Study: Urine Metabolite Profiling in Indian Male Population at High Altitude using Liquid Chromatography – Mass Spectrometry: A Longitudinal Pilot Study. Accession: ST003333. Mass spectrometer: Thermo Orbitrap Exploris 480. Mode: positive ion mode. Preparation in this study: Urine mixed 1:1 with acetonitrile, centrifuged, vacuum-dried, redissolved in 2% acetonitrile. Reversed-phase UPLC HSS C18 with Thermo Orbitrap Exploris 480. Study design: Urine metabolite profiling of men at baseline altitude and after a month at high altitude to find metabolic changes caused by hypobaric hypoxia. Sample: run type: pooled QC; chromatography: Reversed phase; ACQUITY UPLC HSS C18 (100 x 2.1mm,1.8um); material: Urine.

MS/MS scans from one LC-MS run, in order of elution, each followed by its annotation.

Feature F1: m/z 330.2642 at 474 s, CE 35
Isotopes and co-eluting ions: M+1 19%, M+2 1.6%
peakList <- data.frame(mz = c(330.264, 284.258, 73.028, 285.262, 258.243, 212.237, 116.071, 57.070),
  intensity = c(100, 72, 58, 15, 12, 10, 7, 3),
  ann = c("C18H36NO4+ (precursor)", "C17H34NO2+", "C3H5O2+", NA, "C15H32NO2+", "C14H30N+", "C5H10NO2+", "C4H9+"))
ID: Ion formula C18H36NO4+; adduct and structure open. Likely class: Carboxylic acids and derivatives.

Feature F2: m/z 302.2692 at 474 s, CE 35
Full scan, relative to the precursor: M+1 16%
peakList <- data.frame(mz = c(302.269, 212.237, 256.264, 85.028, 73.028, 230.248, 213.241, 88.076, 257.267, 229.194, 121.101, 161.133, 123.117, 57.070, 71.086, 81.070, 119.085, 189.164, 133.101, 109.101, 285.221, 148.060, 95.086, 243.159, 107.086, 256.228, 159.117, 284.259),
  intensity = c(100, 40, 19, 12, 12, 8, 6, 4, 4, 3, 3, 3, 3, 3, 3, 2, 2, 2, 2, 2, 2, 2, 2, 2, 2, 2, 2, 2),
  ann = c("C17H36NO3+ (precursor)", "C14H30N+", "C16H34NO+", "C4H5O2+", "C3H5O2+", "C14H32NO+", NA, "C4H10NO+", NA, NA, "C9H13+", "C12H17+", "C9H15+", "C4H9+", "C5H11+", "C6H9+", "C9H11+", "C14H21+", "C10H13+", "C8H13+", NA, NA, "C7H11+", NA, "C8H11+", "C15H30NO2+", "C12H15+", "C17H34NO2+"))
ID: Ion C17H36NO3+, likely [M+H]+ of C17H35NO3; structure open.

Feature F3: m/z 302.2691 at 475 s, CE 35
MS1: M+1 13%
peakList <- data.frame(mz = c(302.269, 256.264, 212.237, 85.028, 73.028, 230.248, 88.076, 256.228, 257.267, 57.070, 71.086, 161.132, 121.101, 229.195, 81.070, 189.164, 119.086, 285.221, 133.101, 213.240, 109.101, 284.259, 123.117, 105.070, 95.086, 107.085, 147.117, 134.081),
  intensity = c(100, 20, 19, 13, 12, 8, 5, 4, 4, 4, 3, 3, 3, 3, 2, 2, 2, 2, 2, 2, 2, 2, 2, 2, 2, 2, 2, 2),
  ann = c("C17H36NO3+ (precursor)", "C16H34NO+", "C14H30N+", "C4H5O2+", "C3H5O2+", "C14H32NO+", "C4H10NO+", "C15H30NO2+", NA, "C4H9+", "C5H11+", "C12H17+", "C9H13+", NA, "C6H9+", "C14H21+", "C9H11+", NA, "C10H13+", NA, "C8H13+", "C17H34NO2+", "C9H15+", "C8H9+", "C7H11+", "C8H11+", "C11H15+", "C5H12NO3+"))
ID: Ion formula C17H36NO3+; adduct and structure open.

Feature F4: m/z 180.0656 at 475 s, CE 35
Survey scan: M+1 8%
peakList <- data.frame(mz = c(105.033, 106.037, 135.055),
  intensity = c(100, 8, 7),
  ann = c("C7H5O+", NA, NA))
ID: Ion formula C9H10NO3+; adduct and structure open. Likely class: Benzene and substituted derivatives.

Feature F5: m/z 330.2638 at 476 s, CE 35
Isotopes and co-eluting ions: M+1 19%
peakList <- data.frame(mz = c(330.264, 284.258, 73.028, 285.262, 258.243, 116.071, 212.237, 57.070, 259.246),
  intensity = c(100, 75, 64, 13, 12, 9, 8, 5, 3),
  ann = c("C18H36NO4+ (precursor)", "C17H34NO2+", "C3H5O2+", NA, "C15H32NO2+", "C5H10NO2+", "C14H30N+", "C4H9+", NA))
ID: Ion formula C18H36NO4+; adduct and structure open. Likely class: Carboxylic acids and derivatives.

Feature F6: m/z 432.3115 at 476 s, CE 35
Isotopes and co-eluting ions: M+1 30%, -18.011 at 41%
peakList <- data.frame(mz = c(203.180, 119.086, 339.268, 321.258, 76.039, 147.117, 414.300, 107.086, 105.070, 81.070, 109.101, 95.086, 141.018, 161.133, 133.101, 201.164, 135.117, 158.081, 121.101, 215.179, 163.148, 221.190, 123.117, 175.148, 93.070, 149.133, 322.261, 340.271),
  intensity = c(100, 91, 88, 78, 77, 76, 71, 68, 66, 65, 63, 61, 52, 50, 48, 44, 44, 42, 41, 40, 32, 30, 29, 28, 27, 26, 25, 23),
  ann = c("C15H23+", "C9H11+", "C24H35O+", "C24H33+", "C2H6NO2+", "C11H15+", "C26H40NO3+", "C8H11+", "C8H9+", "C6H9+", "C8H13+", "C7H11+", "C6H5O4+", "C12H17+", "C10H13+", "C15H21+", "C10H15+", "C7H12NO3+", "C9H13+", "C16H23+", "C12H19+", "C15H25O+", "C9H15+", "C13H19+", "C7H9+", "C11H17+", NA, NA))
ID: Ion formula C26H42NO4+; adduct and structure open. Likely class: Steroids and steroid derivatives.

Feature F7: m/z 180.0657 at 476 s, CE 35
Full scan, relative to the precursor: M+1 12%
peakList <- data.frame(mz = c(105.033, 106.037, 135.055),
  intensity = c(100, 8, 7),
  ann = c("C7H5O+", NA, NA))
ID: Ion formula C9H10NO3+; adduct and structure open. Likely class: Benzene and substituted derivatives.

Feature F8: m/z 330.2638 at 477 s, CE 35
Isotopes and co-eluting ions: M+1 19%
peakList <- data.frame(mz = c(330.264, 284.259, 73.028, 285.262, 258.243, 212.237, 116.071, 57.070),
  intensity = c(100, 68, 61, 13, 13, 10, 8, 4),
  ann = c("C18H36NO4+ (precursor)", "C17H34NO2+", "C3H5O2+", NA, "C15H32NO2+", "C14H30N+", "C5H10NO2+", "C4H9+"))
ID: Ion formula C18H36NO4+; adduct and structure open. Likely class: Carboxylic acids and derivatives.

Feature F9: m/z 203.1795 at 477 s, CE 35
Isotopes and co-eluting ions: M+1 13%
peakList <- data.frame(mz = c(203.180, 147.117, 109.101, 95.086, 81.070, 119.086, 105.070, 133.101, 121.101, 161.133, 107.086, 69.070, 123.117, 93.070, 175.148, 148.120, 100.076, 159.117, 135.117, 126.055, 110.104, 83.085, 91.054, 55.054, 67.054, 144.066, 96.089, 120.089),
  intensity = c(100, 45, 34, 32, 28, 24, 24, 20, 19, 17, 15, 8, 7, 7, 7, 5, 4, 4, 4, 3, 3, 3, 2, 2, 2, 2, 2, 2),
  ann = c("C15H23+ (precursor)", "C11H15+", "C8H13+", "C7H11+", "C6H9+", "C9H11+", "C8H9+", "C10H13+", "C9H13+", "C12H17+", "C8H11+", "C5H9+", "C9H15+", "C7H9+", "C13H19+", NA, NA, "C12H15+", "C10H15+", NA, NA, "C6H11+", "C7H7+", "C4H7+", "C5H7+", NA, NA, NA))
ID: Ion formula C15H23+; adduct and structure open. May be an in-source fragment.

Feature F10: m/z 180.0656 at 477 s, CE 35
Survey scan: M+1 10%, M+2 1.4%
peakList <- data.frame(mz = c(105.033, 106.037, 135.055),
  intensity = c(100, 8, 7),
  ann = c("C7H5O+", NA, NA))
ID: Ion formula C9H10NO3+; adduct and structure open. Likely class: Benzene and substituted derivatives.

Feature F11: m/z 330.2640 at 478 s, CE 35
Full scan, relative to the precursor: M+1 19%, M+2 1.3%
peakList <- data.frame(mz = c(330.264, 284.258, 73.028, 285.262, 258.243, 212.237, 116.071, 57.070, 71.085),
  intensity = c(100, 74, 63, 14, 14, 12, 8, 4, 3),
  ann = c("C18H36NO4+ (precursor)", "C17H34NO2+", "C3H5O2+", NA, "C15H32NO2+", "C14H30N+", "C5H10NO2+", "C4H9+", "C5H11+"))
ID: Ion formula C18H36NO4+; adduct and structure open. Likely class: Carboxylic acids and derivatives.

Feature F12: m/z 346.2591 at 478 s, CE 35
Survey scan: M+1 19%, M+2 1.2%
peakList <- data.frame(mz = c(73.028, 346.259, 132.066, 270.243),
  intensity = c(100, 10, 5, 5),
  ann = c("C3H5O2+", "C18H36NO5+ (precursor)", "C5H10NO3+", "C16H32NO2+"))
ID: Ion formula C18H36NO5+; adduct and structure open.

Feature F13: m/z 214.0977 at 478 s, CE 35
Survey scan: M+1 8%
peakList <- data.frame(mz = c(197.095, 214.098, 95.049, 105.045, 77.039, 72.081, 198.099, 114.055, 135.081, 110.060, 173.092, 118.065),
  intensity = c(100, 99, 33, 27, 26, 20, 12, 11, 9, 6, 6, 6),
  ann = c("C12H11N3+•", "C12H12N3O+ (precursor)", "C6H7O+", "C6H5N2+", "C6H5+", NA, NA, NA, NA, "C6H8NO+", NA, "C8H8N+"))
ID: Ion C12H12N3O+, likely [M+H]+ of C12H11N3O; structure open.
Possible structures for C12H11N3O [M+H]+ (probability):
ONc1ccc(N=Nc2ccccc2)cc1 (in silico): 16%
(4-aminophenyl)imino-oxido-phenylazanium, Nc1ccc(N=[N+]([O-])c2ccccc2)cc1: 9%
(4-aminophenyl)-oxido-phenyliminoazanium, Nc1ccc([N+]([O-])=Nc2ccccc2)cc1: 4%
other: 71%

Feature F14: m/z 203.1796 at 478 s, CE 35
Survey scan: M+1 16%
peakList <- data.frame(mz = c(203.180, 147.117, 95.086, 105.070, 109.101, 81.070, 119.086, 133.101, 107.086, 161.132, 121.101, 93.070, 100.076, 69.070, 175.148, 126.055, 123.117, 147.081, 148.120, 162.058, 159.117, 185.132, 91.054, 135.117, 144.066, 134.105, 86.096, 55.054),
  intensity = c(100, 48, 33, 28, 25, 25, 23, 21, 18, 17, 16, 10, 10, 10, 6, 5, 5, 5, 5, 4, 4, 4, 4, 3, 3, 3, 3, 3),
  ann = c("C15H23+ (precursor)", "C11H15+", "C7H11+", "C8H9+", "C8H13+", "C6H9+", "C9H11+", "C10H13+", "C8H11+", "C12H17+", "C9H13+", "C7H9+", NA, "C5H9+", "C13H19+", NA, "C9H15+", NA, NA, NA, "C12H15+", NA, "C7H7+", "C10H15+", NA, NA, NA, "C4H7+"))
ID: Ion formula C15H23+; adduct and structure open. May be an in-source fragment.

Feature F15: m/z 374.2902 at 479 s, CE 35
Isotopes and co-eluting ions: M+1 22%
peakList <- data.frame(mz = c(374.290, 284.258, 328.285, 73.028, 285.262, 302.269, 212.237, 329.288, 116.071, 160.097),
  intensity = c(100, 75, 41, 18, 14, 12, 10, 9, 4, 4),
  ann = c("C20H40NO5+ (precursor)", "C17H34NO2+", "C19H38NO3+", "C3H5O2+", NA, "C17H36NO3+", "C14H30N+", NA, "C5H10NO2+", "C7H14NO3+"))
ID: Best ion formula, uncertain: C20H40NO5+.

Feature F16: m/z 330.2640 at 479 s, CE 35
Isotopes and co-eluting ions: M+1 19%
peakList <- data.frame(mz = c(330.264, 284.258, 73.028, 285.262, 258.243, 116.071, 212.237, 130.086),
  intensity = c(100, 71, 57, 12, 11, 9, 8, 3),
  ann = c("C18H36NO4+ (precursor)", "C17H34NO2+", "C3H5O2+", NA, "C15H32NO2+", "C5H10NO2+", "C14H30N+", "C6H12NO2+"))
ID: Ion formula C18H36NO4+; adduct and structure open. Likely class: Carboxylic acids and derivatives.

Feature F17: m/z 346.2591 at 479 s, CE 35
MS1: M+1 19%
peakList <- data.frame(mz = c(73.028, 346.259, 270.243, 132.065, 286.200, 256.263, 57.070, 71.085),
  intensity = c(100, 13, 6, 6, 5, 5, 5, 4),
  ann = c("C3H5O2+", "C18H36NO5+ (precursor)", "C16H32NO2+", "C5H10NO3+", NA, "C16H34NO+", "C4H9+", "C5H11+"))
ID: Ion formula C18H36NO5+; adduct and structure open.

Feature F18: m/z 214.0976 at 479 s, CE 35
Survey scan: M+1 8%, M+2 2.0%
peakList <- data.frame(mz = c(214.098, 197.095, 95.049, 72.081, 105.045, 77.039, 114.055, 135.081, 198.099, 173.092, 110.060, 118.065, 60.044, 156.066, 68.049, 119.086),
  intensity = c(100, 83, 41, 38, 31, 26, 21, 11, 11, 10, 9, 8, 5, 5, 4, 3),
  ann = c("C12H12N3O+ (precursor)", "C12H11N3+•", "C6H7O+", NA, "C6H5N2+", "C6H5+", NA, NA, NA, NA, "C6H8NO+", "C8H8N+", "C2H6NO+", NA, "C4H6N+", "C9H11+"))
ID: Ion C12H12N3O+, likely [M+H]+ of C12H11N3O; structure open.
Possible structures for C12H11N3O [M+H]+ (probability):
ONc1ccc(N=Nc2ccccc2)cc1 (in silico): 16%
(4-aminophenyl)imino-oxido-phenylazanium, Nc1ccc(N=[N+]([O-])c2ccccc2)cc1: 9%
(4-aminophenyl)-oxido-phenyliminoazanium, Nc1ccc([N+]([O-])=Nc2ccccc2)cc1: 4%
other: 71%

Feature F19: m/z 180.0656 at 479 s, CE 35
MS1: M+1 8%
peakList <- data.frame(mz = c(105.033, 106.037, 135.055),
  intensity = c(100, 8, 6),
  ann = c("C7H5O+", NA, NA))
ID: Ion formula C9H10NO3+; adduct and structure open. Likely class: Benzene and substituted derivatives.

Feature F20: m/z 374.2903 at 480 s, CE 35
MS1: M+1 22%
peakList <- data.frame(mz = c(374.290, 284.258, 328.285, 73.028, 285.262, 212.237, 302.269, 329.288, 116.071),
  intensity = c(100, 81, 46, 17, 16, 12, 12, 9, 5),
  ann = c("C20H40NO5+ (precursor)", "C17H34NO2+", "C19H38NO3+", "C3H5O2+", NA, "C14H30N+", "C17H36NO3+", NA, "C5H10NO2+"))
ID: Best ion formula, uncertain: C20H40NO5+.
